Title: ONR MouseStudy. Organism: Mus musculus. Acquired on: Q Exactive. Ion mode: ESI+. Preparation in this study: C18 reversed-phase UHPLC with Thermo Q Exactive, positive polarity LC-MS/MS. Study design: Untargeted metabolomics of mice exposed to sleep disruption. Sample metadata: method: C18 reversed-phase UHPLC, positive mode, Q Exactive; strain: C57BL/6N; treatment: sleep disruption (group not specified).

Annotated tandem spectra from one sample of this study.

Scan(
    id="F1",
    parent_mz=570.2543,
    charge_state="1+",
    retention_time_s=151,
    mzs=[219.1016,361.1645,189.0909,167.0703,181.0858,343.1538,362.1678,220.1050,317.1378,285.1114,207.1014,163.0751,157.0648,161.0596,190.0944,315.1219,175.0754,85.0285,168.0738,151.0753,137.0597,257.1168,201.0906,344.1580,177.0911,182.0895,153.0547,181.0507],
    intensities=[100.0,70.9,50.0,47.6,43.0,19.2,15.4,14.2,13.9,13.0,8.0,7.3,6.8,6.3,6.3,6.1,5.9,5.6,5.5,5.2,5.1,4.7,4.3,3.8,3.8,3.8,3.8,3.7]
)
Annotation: C27H40NO12+; most likely C27H36O12 as [M+NH4]+. No structure assigned. Confidence 0.93.
Peak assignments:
  85.0285 C4H5O2+
  151.0753 C9H11O2+
  157.0648 C11H9O+
  161.0596 C10H9O2+
  163.0751 C10H11O2+
  167.0703 C9H11O3+
  175.0754 C11H11O2+
  181.0858 C10H13O3+
  189.0909 C12H13O2+
  201.0906 C13H13O2+
  207.1014 C12H15O3+
  219.1016 C13H15O3+
  257.1168 C16H17O3+
  285.1114 C17H17O4+
  315.1219 C18H19O5+
  317.1378 C18H21O5+
  343.1538 C20H23O5+
  361.1645 C20H25O6+

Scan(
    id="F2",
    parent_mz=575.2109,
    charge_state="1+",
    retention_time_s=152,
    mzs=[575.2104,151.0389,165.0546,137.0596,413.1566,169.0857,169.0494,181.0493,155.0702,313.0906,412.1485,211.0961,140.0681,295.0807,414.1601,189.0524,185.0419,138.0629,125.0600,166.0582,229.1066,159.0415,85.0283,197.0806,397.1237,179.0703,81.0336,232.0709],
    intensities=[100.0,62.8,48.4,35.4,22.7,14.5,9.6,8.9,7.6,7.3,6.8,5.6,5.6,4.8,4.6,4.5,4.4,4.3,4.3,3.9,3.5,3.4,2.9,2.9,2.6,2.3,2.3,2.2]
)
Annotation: C27H36NaO12+; most likely C27H36O12 as [M+Na]+. No structure assigned. Confidence 0.98.
Peak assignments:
  85.0283 C4H5O2+
  125.0600 C7H9O2+
  151.0389 C8H7O3+
  155.0702 C8H11O3+
  159.0415 C8H8NaO2+
  165.0546 C9H9O3+
  169.0494 C8H9O4+
  169.0857 C9H13O3+
  181.0493 C9H9O4+
  185.0419 C6H10NaO5+
  189.0524 C9H10NaO3+
  197.0806 C10H13O4+
  211.0961 C11H15O4+
  229.1066 C11H17O5+
  295.0807 C14H15O7+
  397.1237 C20H22NaO7+
  412.1485 C21H25NaO7+•
  413.1566 C21H26NaO7+
  575.2104 C27H36NaO12+ (precursor)

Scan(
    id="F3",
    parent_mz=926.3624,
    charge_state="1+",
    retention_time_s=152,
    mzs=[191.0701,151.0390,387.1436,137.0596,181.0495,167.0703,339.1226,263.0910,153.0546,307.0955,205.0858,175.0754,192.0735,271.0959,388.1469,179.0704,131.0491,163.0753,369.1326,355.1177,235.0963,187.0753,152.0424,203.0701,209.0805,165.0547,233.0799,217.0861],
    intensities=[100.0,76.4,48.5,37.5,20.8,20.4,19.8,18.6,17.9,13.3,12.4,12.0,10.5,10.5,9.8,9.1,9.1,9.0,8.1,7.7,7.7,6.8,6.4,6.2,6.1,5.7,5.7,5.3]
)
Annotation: C43H60NO21+; most likely C43H56O21 as [M+NH4]+. No structure assigned. Confidence 0.96.
Peak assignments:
  131.0491 C9H7O+
  151.0390 C8H7O3+
  153.0546 C8H9O3+
  163.0753 C10H11O2+
  165.0547 C9H9O3+
  167.0703 C9H11O3+
  175.0754 C11H11O2+
  179.0704 C10H11O3+
  181.0495 C9H9O4+
  187.0753 C12H11O2+
  191.0701 C11H11O3+
  203.0701 C12H11O3+
  205.0858 C12H13O3+
  209.0805 C11H13O4+
  217.0861 C13H13O3+
  233.0799 C13H13O4+
  235.0963 C13H15O4+
  263.0910 C14H15O5+
  271.0959 C16H15O4+
  307.0955 C19H15O4+
  339.1226 C20H19O5+
  355.1177 C20H19O6+
  369.1326 C21H21O6+
  387.1436 C21H23O7+

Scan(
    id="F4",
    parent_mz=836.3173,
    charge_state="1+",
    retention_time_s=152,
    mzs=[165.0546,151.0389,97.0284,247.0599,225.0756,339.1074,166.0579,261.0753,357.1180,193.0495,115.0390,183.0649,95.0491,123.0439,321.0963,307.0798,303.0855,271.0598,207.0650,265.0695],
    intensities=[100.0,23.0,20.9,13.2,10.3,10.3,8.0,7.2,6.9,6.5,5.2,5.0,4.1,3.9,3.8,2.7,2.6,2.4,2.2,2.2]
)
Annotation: C36H54NO21+; most likely C36H50O21 as [M+NH4]+. No structure assigned. Confidence 0.92.
Peak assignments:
  95.0491 C6H7O+
  97.0284 C5H5O2+
  115.0390 C5H7O3+
  151.0389 C8H7O3+
  165.0546 C9H9O3+
  183.0649 C9H11O4+
  193.0495 C10H9O4+
  225.0756 C11H13O5+
  247.0599 C13H11O5+
  261.0753 C14H13O5+
  339.1074 C16H19O8+
  357.1180 C16H21O9+

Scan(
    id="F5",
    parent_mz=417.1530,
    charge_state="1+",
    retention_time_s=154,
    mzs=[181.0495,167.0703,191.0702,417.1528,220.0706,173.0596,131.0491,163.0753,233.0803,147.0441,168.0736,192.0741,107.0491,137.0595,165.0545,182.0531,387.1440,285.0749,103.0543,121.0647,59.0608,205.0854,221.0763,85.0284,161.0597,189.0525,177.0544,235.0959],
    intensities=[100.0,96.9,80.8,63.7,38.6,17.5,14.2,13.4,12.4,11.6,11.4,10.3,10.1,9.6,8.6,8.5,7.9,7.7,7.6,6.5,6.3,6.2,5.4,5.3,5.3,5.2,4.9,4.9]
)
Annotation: The ion is C22H25O8+. Class: Furanoid lignans. Confidence 1.00.
Peak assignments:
  85.0284 C4H5O2+
  103.0543 C8H7+
  107.0491 C7H7O+
  131.0491 C9H7O+
  147.0441 C9H7O2+
  161.0597 C10H9O2+
  163.0753 C10H11O2+
  165.0545 C9H9O3+
  167.0703 C9H11O3+
  173.0596 C11H9O2+
  177.0544 C10H9O3+
  181.0495 C9H9O4+
  191.0702 C11H11O3+
  205.0854 C12H13O3+
  233.0803 C13H13O4+
  235.0959 C13H15O4+
  285.0749 C16H13O5+
  387.1440 C21H23O7+
  417.1528 C22H25O8+ (precursor)

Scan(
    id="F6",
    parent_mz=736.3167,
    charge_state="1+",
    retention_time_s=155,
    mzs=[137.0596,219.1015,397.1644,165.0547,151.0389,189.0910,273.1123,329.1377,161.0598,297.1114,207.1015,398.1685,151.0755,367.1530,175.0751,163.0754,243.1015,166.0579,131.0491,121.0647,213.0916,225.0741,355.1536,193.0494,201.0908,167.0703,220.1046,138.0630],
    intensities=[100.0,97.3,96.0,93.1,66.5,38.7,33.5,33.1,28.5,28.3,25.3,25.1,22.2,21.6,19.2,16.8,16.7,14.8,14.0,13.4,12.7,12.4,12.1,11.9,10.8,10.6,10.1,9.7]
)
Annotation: C36H50NO15+; most likely C36H46O15 as [M+NH4]+. No structure assigned. Confidence 0.93.
Peak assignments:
  131.0491 C9H7O+
  151.0389 C8H7O3+
  151.0755 C9H11O2+
  161.0598 C10H9O2+
  163.0754 C10H11O2+
  165.0547 C9H9O3+
  167.0703 C9H11O3+
  175.0751 C11H11O2+
  189.0910 C12H13O2+
  193.0494 C10H9O4+
  201.0908 C13H13O2+
  207.1015 C12H15O3+
  213.0916 C14H13O2+
  219.1015 C13H15O3+
  243.1015 C15H15O3+
  273.1123 C16H17O4+
  297.1114 C18H17O4+
  329.1377 C19H21O5+
  355.1536 C21H23O5+
  367.1530 C22H23O5+
  397.1644 C23H25O6+

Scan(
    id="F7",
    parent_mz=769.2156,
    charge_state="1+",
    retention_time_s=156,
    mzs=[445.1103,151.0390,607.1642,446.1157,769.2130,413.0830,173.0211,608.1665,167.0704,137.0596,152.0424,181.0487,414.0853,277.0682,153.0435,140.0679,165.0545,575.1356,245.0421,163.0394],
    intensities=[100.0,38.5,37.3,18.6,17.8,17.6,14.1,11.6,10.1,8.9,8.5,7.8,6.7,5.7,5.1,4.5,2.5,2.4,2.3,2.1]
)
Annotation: C32H42NaO20+; most likely C32H42O20 as [M+Na]+. No structure assigned. Class: Tannins. Confidence 0.93.
Candidates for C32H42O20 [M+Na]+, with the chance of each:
  COC(=O)CC1C(C(=O)OC)=COC(OC2OC(CO)C(O)C(O)C2O)C1=CCOC(=O)c1ccc(OC2OC(CO)C(O)C(O)C2O)c(OC)c1 (in silico), p=18%
  not listed, p=82%
Peak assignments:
  151.0390 C8H7O3+
  167.0704 C9H11O3+
  173.0211 C8H6NaO3+
  181.0487 C9H9O4+
  277.0682 C12H14NaO6+
  445.1103 C20H22NaO10+
  607.1642 C26H32NaO15+
  769.2130 C32H42NaO20+ (precursor)

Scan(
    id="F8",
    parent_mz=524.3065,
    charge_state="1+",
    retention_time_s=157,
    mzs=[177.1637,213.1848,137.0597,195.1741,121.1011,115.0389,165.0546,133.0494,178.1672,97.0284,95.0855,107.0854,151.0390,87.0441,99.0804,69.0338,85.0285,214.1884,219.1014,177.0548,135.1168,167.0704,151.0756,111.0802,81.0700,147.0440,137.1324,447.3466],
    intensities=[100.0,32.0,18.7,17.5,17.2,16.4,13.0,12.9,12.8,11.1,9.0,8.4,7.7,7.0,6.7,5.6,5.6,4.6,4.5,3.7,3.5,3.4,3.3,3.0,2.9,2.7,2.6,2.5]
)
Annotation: C24H46NO11+; most likely C24H42O11 as [M+NH4]+. No structure assigned. Confidence 0.93.
Peak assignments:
  69.0338 C4H5O+
  85.0285 C4H5O2+
  87.0441 C4H7O2+
  95.0855 C7H11+
  97.0284 C5H5O2+
  99.0804 C6H11O+
  107.0854 C8H11+
  115.0389 C5H7O3+
  121.1011 C9H13+
  133.0494 C5H9O4+
  151.0390 C8H7O3+
  165.0546 C9H9O3+
  177.1637 C13H21+
  195.1741 C13H23O+
  213.1848 C13H25O2+
  219.1014 C13H15O3+

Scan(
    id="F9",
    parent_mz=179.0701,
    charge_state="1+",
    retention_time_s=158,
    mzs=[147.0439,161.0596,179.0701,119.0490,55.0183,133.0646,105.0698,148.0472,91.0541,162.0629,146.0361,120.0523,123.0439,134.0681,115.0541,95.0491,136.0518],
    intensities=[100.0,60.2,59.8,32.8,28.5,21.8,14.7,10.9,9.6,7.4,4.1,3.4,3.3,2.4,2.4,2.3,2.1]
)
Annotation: Level 2: Coniferyl aldehyde | C10H10O3 | [M+H]+ | COc1cc(C=CC=O)ccc1O.
Peak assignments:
  55.0183 C3H3O+
  91.0541 C7H7+ benzyl/tropylium
  95.0491 C6H7O+
  105.0698 C8H9+
  115.0541 C9H7+
  119.0490 C8H7O+
  123.0439 C7H7O2+ (piece *c1ccc(O)c(OC)c1)
  133.0646 C9H9O+
  147.0439 C9H7O2+ coumaroyl acylium
  161.0596 C10H9O2+
  179.0701 C10H11O3+ (precursor)

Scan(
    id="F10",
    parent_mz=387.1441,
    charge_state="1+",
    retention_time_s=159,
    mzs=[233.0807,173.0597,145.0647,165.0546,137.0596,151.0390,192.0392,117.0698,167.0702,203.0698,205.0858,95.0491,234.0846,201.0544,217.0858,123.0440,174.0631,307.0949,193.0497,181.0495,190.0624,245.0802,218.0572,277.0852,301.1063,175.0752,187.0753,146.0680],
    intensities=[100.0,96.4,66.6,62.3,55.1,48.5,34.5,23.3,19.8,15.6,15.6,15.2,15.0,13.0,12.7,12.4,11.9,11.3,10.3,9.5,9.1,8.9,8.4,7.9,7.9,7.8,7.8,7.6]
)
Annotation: The ion is C21H23O7+. Confidence 1.00.
Peak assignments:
  95.0491 C6H7O+
  117.0698 C9H9+
  123.0440 C7H7O2+
  145.0647 C10H9O+
  151.0390 C8H7O3+
  165.0546 C9H9O3+
  167.0702 C9H11O3+
  173.0597 C11H9O2+
  175.0752 C11H11O2+
  181.0495 C9H9O4+
  187.0753 C12H11O2+
  193.0497 C10H9O4+
  201.0544 C12H9O3+
  203.0698 C12H11O3+
  205.0858 C12H13O3+
  217.0858 C13H13O3+
  233.0807 C13H13O4+
  245.0802 C14H13O4+
  277.0852 C18H13O3+
  301.1063 C17H17O5+
  307.0949 C19H15O4+

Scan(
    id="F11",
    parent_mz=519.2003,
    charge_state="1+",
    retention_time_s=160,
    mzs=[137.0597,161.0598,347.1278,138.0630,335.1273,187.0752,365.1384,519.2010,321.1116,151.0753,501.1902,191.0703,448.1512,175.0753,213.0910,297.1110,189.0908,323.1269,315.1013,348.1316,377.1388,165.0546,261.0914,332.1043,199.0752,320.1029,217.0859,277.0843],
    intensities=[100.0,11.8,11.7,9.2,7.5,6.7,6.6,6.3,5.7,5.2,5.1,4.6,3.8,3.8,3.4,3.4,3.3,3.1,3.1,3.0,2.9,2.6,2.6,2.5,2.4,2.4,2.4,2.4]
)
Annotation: The ion is C30H31O8+. Confidence 0.99.
Peak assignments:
  151.0753 C9H11O2+
  161.0598 C10H9O2+
  187.0752 C12H11O2+
  191.0703 C11H11O3+
  321.1116 C20H17O4+
  335.1273 C21H19O4+
  347.1278 C22H19O4+
  365.1384 C22H21O5+
  501.1902 C30H29O7+
  519.2010 C30H31O8+ (precursor)

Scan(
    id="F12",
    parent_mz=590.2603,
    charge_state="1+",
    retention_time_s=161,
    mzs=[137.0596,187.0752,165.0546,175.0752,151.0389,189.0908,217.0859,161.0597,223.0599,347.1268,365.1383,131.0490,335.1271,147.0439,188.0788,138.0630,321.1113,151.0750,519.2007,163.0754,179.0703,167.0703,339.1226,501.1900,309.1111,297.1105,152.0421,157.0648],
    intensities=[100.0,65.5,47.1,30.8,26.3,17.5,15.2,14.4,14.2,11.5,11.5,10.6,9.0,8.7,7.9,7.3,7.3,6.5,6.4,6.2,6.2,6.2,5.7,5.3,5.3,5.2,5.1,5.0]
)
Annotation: C30H40NO11+; most likely C30H36O11 as [M+NH4]+. No structure assigned. Confidence 0.96.
Peak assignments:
  131.0490 C9H7O+
  147.0439 C9H7O2+
  151.0389 C8H7O3+
  151.0750 C9H11O2+
  157.0648 C11H9O+
  161.0597 C10H9O2+
  163.0754 C10H11O2+
  165.0546 C9H9O3+
  167.0703 C9H11O3+
  175.0752 C11H11O2+
  179.0703 C10H11O3+
  187.0752 C12H11O2+
  189.0908 C12H13O2+
  217.0859 C13H13O3+
  223.0599 C11H11O5+
  297.1105 C18H17O4+
  309.1111 C19H17O4+
  321.1113 C20H17O4+
  335.1271 C21H19O4+
  339.1226 C20H19O5+
  365.1383 C22H21O5+
  501.1900 C30H29O7+
  519.2007 C30H31O8+

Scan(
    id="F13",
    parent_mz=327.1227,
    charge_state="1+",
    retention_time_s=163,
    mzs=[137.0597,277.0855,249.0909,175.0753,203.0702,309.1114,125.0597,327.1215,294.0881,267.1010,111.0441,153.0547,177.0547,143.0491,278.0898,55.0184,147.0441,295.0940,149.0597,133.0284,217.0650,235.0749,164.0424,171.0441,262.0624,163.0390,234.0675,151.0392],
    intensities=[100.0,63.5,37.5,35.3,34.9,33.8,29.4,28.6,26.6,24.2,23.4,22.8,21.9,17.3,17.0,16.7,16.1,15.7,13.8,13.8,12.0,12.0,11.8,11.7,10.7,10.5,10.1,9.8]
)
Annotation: The ion is C19H19O5+. May be an in-source fragment. Confidence 1.00.
Peak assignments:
  55.0184 C3H3O+
  111.0441 C6H7O2+
  125.0597 C7H9O2+
  133.0284 C8H5O2+
  143.0491 C10H7O+
  147.0441 C9H7O2+
  149.0597 C9H9O2+
  151.0392 C8H7O3+
  153.0547 C8H9O3+
  163.0390 C9H7O3+
  171.0441 C11H7O2+
  175.0753 C11H11O2+
  177.0547 C10H9O3+
  203.0702 C12H11O3+
  217.0650 C16H9O+
  234.0675 C16H10O2+•
  235.0749 C16H11O2+
  249.0909 C17H13O2+
  262.0624 C17H10O3+•
  267.1010 C17H15O3+
  277.0855 C18H13O3+
  294.0881 C18H14O4+•
  309.1114 C19H17O4+
  327.1215 C19H19O5+ (precursor)

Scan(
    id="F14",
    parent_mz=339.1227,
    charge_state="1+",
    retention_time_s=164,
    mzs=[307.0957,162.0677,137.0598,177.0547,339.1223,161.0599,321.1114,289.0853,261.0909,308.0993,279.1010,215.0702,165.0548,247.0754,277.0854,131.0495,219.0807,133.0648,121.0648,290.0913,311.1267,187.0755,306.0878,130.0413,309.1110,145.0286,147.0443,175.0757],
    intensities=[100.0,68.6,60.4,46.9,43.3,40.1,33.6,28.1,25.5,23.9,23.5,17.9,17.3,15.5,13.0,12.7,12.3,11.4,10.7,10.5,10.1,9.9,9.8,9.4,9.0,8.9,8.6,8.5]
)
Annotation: The ion is C20H19O5+. Confidence 1.00.
Peak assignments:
  131.0495 C9H7O+
  133.0648 C9H9O+
  145.0286 C9H5O2+
  147.0443 C9H7O2+
  161.0599 C10H9O2+
  162.0677 C10H10O2+•
  165.0548 C9H9O3+
  175.0757 C11H11O2+
  177.0547 C10H9O3+
  187.0755 C12H11O2+
  215.0702 C13H11O3+
  219.0807 C16H11O+
  247.0754 C17H11O2+
  261.0909 C18H13O2+
  277.0854 C18H13O3+
  279.1010 C18H15O3+
  289.0853 C19H13O3+
  307.0957 C19H15O4+
  309.1110 C19H17O4+
  311.1267 C19H19O4+
  321.1114 C20H17O4+
  339.1223 C20H19O5+ (precursor)

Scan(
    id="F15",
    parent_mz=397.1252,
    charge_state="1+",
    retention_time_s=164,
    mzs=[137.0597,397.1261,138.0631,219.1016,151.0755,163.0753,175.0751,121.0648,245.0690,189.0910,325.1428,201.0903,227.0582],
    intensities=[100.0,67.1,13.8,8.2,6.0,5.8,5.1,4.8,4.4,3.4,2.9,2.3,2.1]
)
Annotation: C20H22NaO7+; most likely C20H22O7 as [M+Na]+. No structure assigned. Confidence 0.93.
Peak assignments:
  151.0755 C9H11O2+
  163.0753 C10H11O2+
  175.0751 C11H11O2+
  219.1016 C13H15O3+
  397.1261 C20H22NaO7+ (precursor)

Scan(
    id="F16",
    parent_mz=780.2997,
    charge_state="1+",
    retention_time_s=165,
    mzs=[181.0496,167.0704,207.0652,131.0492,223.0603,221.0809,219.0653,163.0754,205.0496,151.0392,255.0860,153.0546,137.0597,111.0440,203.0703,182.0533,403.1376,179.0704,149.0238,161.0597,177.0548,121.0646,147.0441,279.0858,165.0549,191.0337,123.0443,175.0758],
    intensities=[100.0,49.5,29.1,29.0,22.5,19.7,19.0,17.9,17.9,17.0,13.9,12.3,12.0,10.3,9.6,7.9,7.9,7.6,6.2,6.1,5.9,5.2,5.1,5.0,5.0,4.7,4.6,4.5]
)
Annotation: C37H50NO17+; most likely C37H46O17 as [M+NH4]+. No structure assigned. Class: Lignan glycosides. Confidence 0.92.
Peak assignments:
  111.0440 C6H7O2+
  123.0443 C7H7O2+
  131.0492 C9H7O+
  147.0441 C9H7O2+
  149.0238 C8H5O3+
  151.0392 C8H7O3+
  153.0546 C8H9O3+
  161.0597 C10H9O2+
  163.0754 C10H11O2+
  165.0549 C9H9O3+
  167.0704 C9H11O3+
  175.0758 C11H11O2+
  177.0548 C10H9O3+
  179.0704 C10H11O3+
  181.0496 C9H9O4+
  191.0337 C10H7O4+
  203.0703 C12H11O3+
  205.0496 C11H9O4+
  207.0652 C11H11O4+
  219.0653 C12H11O4+
  221.0809 C12H13O4+
  223.0603 C11H11O5+
  255.0860 C12H15O6+
  279.0858 C14H15O6+
  403.1376 C21H23O8+

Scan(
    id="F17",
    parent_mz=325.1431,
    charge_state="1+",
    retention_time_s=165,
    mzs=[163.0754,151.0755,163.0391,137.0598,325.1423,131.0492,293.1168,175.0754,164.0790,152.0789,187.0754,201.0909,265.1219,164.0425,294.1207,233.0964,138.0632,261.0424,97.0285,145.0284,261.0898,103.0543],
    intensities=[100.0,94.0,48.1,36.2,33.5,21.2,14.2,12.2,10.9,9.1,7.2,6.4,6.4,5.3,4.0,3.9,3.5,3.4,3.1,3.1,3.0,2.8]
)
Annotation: The ion is C20H21O4+. Confidence 1.00.
Peak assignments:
  131.0492 C9H7O+
  151.0755 C9H11O2+
  163.0391 C9H7O3+
  163.0754 C10H11O2+
  175.0754 C11H11O2+
  187.0754 C12H11O2+
  201.0909 C13H13O2+
  265.1219 C18H17O2+
  293.1168 C19H17O3+
  325.1423 C20H21O4+ (precursor)

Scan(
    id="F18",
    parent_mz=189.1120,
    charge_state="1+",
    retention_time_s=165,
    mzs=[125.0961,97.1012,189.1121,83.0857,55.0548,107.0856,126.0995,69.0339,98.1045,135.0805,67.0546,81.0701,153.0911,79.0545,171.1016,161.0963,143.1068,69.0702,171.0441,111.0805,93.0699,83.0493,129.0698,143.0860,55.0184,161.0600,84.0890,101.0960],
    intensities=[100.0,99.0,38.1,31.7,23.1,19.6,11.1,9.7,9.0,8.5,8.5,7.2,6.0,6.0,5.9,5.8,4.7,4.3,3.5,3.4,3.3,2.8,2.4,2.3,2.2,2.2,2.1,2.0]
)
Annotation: Neutral formula C9H16O4 ([M+H]+); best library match Azelaic acid, SMILES O=C(O)CCCCCCCC(=O)O. In shorthand, FA 9:1;O2.
Peak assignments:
  55.0184 C3H3O+
  55.0548 C4H7+
  67.0546 C5H7+
  69.0339 C4H5O+
  69.0702 C5H9+
  79.0545 C6H7+
  81.0701 C6H9+
  83.0493 C5H7O+
  83.0857 C6H11+
  93.0699 C7H9+
  97.1012 C7H13+
  101.0960 C6H13O+
  107.0856 C8H11+
  111.0805 C7H11O+
  125.0961 C8H13O+
  135.0805 C9H11O+
  143.1068 C8H15O2+
  153.0911 C9H13O2+
  171.1016 C9H15O3+
  189.1121 C9H17O4+ (precursor)

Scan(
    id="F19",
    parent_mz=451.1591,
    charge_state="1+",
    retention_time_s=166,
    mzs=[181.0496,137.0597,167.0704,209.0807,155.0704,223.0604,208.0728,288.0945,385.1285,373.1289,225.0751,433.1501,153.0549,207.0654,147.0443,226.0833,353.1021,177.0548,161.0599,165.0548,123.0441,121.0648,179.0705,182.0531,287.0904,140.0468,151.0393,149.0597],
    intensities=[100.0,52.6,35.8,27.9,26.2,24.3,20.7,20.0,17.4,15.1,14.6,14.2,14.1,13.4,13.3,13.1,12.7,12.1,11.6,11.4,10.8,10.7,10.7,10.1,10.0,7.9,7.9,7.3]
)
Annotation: C22H27O10+; most likely C22H26O10 as [M+H]+. No structure assigned. Confidence 0.94.
Peak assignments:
  123.0441 C7H7O2+
  147.0443 C9H7O2+
  149.0597 C9H9O2+
  151.0393 C8H7O3+
  153.0549 C8H9O3+
  155.0704 C8H11O3+
  161.0599 C10H9O2+
  165.0548 C9H9O3+
  167.0704 C9H11O3+
  177.0548 C10H9O3+
  179.0705 C10H11O3+
  181.0496 C9H9O4+
  207.0654 C11H11O4+
  208.0728 C11H12O4+•
  209.0807 C11H13O4+
  223.0604 C11H11O5+
  225.0751 C11H13O5+
  226.0833 C11H14O5+•
  287.0904 C16H15O5+
  353.1021 C20H17O6+
  373.1289 C20H21O7+
  385.1285 C21H21O7+
  433.1501 C22H25O9+

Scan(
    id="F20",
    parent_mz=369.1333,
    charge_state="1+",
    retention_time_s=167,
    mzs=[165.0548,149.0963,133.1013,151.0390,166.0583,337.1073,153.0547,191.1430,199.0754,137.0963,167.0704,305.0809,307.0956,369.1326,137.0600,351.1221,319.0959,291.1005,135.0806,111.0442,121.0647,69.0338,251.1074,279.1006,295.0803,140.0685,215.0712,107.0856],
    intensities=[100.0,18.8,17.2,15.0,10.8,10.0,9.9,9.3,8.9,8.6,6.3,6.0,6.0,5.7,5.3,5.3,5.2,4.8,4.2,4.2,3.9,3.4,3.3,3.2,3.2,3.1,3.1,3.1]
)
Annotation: C21H21O6+; most likely C21H20O6 as [M+H]+. No structure assigned. Confidence 0.84.
Peak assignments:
  111.0442 C6H7O2+
  133.1013 C10H13+
  135.0806 C9H11O+
  137.0963 C9H13O+
  149.0963 C10H13O+
  151.0390 C8H7O3+
  153.0547 C8H9O3+
  165.0548 C9H9O3+
  167.0704 C9H11O3+
  199.0754 C13H11O2+
  291.1005 C19H15O3+
  305.0809 C19H13O4+
  307.0956 C19H15O4+
  319.0959 C20H15O4+
  337.1073 C20H17O5+
  351.1221 C21H19O5+
  369.1326 C21H21O6+ (precursor)

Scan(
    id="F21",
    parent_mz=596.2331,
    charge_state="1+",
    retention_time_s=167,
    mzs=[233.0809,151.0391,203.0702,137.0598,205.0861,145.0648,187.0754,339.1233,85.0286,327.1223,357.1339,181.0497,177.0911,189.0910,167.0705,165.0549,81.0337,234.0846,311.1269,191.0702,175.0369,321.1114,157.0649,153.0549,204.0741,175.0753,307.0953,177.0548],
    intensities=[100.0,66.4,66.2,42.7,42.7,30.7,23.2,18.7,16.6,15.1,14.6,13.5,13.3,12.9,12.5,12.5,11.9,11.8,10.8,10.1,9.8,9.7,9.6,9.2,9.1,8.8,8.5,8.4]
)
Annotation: [M+NH4]+ of C28H34O13. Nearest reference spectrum 8-Hydroxypinoresinol-acetat, COc1cc(C2OCC3(OC(C)=O)C(c4ccc(OC5OC(CO)C(O)C(O)C5O)c(OC)c4)OCC23)ccc1O; the fit is partial, so an isomer is as likely.
Peak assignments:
  85.0286 C4H5O2+
  145.0648 C10H9O+
  151.0391 C8H7O3+
  153.0549 C8H9O3+
  157.0649 C11H9O+
  175.0753 C11H11O2+
  177.0548 C10H9O3+
  177.0911 C11H13O2+
  187.0754 C12H11O2+
  189.0910 C12H13O2+
  203.0702 C12H11O3+
  205.0861 C12H13O3+
  233.0809 C13H13O4+
  307.0953 C19H15O4+
  311.1269 C19H19O4+
  321.1114 C20H17O4+
  327.1223 C19H19O5+
  339.1233 C20H19O5+
  357.1339 C20H21O6+

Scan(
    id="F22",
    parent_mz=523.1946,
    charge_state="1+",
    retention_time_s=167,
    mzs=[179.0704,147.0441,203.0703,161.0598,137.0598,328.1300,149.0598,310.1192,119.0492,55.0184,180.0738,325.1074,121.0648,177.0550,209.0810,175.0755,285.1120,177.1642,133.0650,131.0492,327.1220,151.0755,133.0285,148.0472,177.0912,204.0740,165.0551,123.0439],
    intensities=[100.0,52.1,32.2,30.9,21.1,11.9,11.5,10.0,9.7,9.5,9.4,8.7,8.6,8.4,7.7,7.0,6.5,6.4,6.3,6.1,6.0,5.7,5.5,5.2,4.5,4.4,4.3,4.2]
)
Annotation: The ion is C29H31O9+. Confidence 0.95.
Peak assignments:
  55.0184 C3H3O+
  119.0492 C8H7O+
  123.0439 C7H7O2+
  131.0492 C9H7O+
  133.0285 C8H5O2+
  133.0650 C9H9O+
  147.0441 C9H7O2+
  149.0598 C9H9O2+
  151.0755 C9H11O2+
  161.0598 C10H9O2+
  165.0551 C9H9O3+
  175.0755 C11H11O2+
  177.0550 C10H9O3+
  177.0912 C11H13O2+
  177.1642 C13H21+
  179.0704 C10H11O3+
  203.0703 C12H11O3+
  209.0810 C11H13O4+
  285.1120 C17H17O4+
  325.1074 C19H17O5+
  327.1220 C19H19O5+
  328.1300 C19H20O5+•
